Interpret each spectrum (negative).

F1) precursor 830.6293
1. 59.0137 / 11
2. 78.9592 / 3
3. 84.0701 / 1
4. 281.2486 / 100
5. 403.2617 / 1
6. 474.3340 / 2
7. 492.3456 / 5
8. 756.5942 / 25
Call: C46H89NO9P-; most likely C44H86NO7P as [M+CH3COO]-. No structure assigned. Class: Glycerophospholipids. Estimated probability 0.96. Observed at 838 s. Collision energy 30.
Peak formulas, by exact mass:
492.3456 = C25H51NO6P-
281.2486 = C18H33O2-
59.0137 = C2H3O2-

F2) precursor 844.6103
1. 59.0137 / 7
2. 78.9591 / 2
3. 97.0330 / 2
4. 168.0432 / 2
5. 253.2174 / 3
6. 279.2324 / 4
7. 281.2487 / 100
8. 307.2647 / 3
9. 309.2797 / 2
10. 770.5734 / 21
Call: Level 3: PC 18:1_18:1 | C44H84NO8P | [M+CH3COO]-. Chain lengths come from the fragments; sn-positions and double-bond positions are open. Observed at 828 s. Collision energy 30.
Peak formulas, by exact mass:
281.2487 = C18H33O2-
279.2324 = C18H31O2-
59.0137 = C2H3O2-

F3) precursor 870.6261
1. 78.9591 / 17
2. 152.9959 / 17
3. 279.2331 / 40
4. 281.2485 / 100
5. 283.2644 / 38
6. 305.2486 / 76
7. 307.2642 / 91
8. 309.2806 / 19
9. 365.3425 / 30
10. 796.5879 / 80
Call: C48H89NO10P-; most likely C46H86NO8P as [M+CH3COO]-. No structure assigned. Class: Glycerophospholipids. Estimated probability 0.96. Observed at 837 s. Collision energy 30.
Peak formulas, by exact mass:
796.5879 = C45H83NO8P- (loss of C3H6O2)
365.3425 = C24H45O2-
309.2806 = C20H37O2-
307.2642 = C20H35O2-
305.2486 = C20H33O2-
283.2644 = C18H35O2-
281.2485 = C18H33O2-
279.2331 = C18H31O2-
152.9959 = C3H6O5P-
78.9591 = O3P-

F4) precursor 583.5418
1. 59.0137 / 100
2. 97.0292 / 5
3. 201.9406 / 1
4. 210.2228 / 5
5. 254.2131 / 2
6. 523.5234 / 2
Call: The ion is best explained as C35H71N2O4-. Observed at 838 s. Collision energy 30.
Peak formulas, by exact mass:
210.2228 = C14H28N-
97.0292 = C5H5O2-
59.0137 = C2H3O2-

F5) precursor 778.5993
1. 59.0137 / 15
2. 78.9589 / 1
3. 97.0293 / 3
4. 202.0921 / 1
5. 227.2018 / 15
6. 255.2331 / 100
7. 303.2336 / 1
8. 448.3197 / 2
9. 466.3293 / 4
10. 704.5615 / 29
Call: C42H85NO9P-; most likely C40H82NO7P as [M+CH3COO]-. No structure assigned. Class: Glycerophospholipids. Estimated probability 0.93. Observed at 831 s. Collision energy 30.
Peak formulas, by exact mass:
704.5615 = C39H79NO7P- (loss of C3H6O2)
466.3293 = C23H49NO6P-
255.2331 = C16H31O2-
227.2018 = C14H27O2-
59.0137 = C2H3O2-

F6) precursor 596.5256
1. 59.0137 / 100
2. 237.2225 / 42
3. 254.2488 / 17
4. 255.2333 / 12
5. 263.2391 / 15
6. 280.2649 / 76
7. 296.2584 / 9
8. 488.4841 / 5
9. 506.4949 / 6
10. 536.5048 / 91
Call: The ion is C36H70NO5-. Class: Sphingolipids. Estimated probability 1.00. Observed at 829 s. Collision energy 30.
Peak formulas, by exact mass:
536.5048 = C34H66NO3- (loss of C2H4O2)
506.4949 = C33H64NO2- (loss of C3H6O3)
488.4841 = C33H62NO-
296.2584 = C18H34NO2-
280.2649 = C18H34NO-
263.2391 = C18H31O-
255.2333 = C16H31O2-
254.2488 = C16H32NO-
237.2225 = C16H29O-
59.0137 = C2H3O2-

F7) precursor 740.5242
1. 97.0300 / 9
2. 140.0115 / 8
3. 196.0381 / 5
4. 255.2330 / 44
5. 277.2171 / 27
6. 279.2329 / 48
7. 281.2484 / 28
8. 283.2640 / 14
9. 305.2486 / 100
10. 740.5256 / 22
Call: Level 3: PE 36:3 | C41H76NO8P | [M-H]-. Observed at 828 s. Collision energy 30.
Peak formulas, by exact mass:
740.5256 = C41H75NO8P- precursor
305.2486 = C20H33O2-
283.2640 = C18H35O2-
281.2484 = C18H33O2-
279.2329 = C18H31O2-
277.2171 = C18H29O2-
255.2330 = C16H31O2-
196.0381 = C5H11NO5P-
140.0115 = C2H7NO4P-
97.0300 = C5H5O2-

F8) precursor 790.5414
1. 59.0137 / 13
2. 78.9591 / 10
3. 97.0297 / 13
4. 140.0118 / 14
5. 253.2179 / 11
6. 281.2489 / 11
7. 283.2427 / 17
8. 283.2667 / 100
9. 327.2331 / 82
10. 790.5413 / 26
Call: Fragments are those of a phosphatidylethanolamine. Mass fits PE 18:0_22:6, C45H78NO8P, as [M-H]-. Observed at 832 s. Collision energy 30.
Peak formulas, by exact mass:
790.5413 = C45H77NO8P- precursor
327.2331 = C22H31O2-
283.2427 = C21H31-
281.2489 = C18H33O2-
253.2179 = C16H29O2-
140.0118 = C2H7NO4P-
97.0297 = C5H5O2-
78.9591 = O3P-
59.0137 = C2H3O2-

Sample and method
Organism: Mus musculus
Mass spectrometer: Thermo Q Exactive Plus Orbitrap
Sample: method: negative ionization, reversed phase lipidomics; material: Neuro2A cells; strain: N2A Piezo1 knockout cell line; time: 48 hours after transfection; chromatography: Reversed phase; Agilent InfinityLab Poroshell 120 EC-C18 (100 x 3mm,2.7um)
Data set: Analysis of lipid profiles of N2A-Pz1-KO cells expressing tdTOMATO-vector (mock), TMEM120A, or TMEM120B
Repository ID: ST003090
